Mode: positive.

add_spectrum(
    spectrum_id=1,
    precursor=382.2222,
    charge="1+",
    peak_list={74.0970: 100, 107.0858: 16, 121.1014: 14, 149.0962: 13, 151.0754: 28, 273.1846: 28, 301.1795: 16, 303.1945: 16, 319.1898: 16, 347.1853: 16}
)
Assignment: The ion is C20H32NO6+. RT = 6.1 min.
Assigned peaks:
- 107.0858: C8H11+
- 151.0754: C9H11O2+
- 273.1846: C18H25O2+
- 301.1795: C19H25O3+ (CH7NO3 lost)
- 347.1853: C20H27O5+ (H2O + NH3 lost)

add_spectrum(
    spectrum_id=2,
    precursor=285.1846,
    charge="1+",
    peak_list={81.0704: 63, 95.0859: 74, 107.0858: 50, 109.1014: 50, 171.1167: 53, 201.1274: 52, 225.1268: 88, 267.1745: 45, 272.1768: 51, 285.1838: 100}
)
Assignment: The ion is C19H25O2+. RT = 6.2 min.
Assigned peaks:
- 81.0704: C6H9+
- 95.0859: C7H11+
- 107.0858: C8H11+
- 109.1014: C8H13+
- 171.1167: C13H15+
- 201.1274: C14H17O+ (C5H8O lost)
- 225.1268: C16H17O+ (C3H8O lost)
- 267.1745: C19H23O+ (H2O lost)
- 272.1768: C18H24O2+•
- 285.1838: C19H25O2+ precursor

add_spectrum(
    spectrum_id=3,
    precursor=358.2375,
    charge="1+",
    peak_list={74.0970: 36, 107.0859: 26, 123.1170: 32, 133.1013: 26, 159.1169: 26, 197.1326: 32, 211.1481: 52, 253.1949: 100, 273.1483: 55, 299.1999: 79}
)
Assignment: The ion is C22H32NO3+. Likely class: Prenol lipids. RT = 6.2 min.
Assigned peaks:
- 74.0970: C4H12N+
- 107.0859: C8H11+
- 197.1326: C15H17+
- 211.1481: C16H19+
- 253.1949: C19H25+
- 273.1483: C17H21O3+ (C5H11N lost)

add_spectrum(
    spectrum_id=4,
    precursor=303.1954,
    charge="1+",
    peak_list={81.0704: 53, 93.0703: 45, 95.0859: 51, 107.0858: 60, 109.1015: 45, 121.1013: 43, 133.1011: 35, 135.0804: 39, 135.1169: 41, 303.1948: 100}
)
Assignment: The ion is C19H27O3+. RT = 6.2 min.
Assigned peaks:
- 81.0704: C6H9+
- 93.0703: C7H9+
- 95.0859: C7H11+
- 107.0858: C8H11+
- 109.1015: C8H13+
- 135.0804: C9H11O+
- 303.1948: C19H27O3+ precursor

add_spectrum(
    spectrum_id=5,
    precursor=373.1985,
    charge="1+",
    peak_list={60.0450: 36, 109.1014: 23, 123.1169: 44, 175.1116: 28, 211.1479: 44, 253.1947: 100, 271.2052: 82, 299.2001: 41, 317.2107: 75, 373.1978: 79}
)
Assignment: Ion C20H30NaO5+, likely [M+Na]+ of C20H30O5; structure open. RT = 6.2 min.
Assigned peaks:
- 109.1014: C8H13+
- 175.1116: C12H15O+
- 211.1479: C16H19+
- 253.1947: C19H25+
- 271.2052: C19H27O+
- 299.2001: C20H27O2+ (H3NaO3 lost)
- 373.1978: C20H30NaO5+ precursor

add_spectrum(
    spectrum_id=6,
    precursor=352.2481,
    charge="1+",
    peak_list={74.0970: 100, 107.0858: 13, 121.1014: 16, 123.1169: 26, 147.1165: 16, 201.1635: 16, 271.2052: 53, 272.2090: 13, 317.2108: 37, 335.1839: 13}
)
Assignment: The ion is C20H34NO4+. RT = 6.2 min.
Assigned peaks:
- 107.0858: C8H11+
- 201.1635: C15H21+
- 271.2052: C19H27O+ (CH7NO3 lost)
- 317.2108: C20H29O3+ (H2O + NH3 lost)

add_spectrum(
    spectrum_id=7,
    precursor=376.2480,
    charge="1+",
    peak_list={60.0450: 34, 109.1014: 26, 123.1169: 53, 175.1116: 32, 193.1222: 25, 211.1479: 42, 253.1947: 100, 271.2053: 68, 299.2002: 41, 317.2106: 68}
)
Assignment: The ion is C22H34NO4+. Likely class: Prenol lipids. RT = 6.2 min.
Assigned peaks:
- 109.1014: C8H13+
- 175.1116: C12H15O+
- 193.1222: C12H17O2+
- 211.1479: C16H19+
- 253.1947: C19H25+
- 271.2053: C19H27O+
- 299.2002: C20H27O2+ (C2H7NO2 lost)

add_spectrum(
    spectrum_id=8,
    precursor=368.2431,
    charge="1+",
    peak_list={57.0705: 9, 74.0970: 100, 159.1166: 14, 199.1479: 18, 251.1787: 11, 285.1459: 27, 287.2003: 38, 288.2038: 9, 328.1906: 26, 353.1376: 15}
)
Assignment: The ion is C20H34NO5+. RT = 6.2 min.
Assigned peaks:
- 57.0705: C4H9+
- 199.1479: C15H19+
- 287.2003: C19H27O2+ (CH7NO3 lost)

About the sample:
Source given for the study: environmental samples
Acquired on: Q Exactive HF
Preparation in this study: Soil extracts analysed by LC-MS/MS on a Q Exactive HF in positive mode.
Material: forest soil
Setting: forest
Method: positive mode LC-MS/MS, Q Exactive HF
Data set: Tuebingen Forest Soil Meta-Metabolome
Tags: Soil, Meta-Metabolome
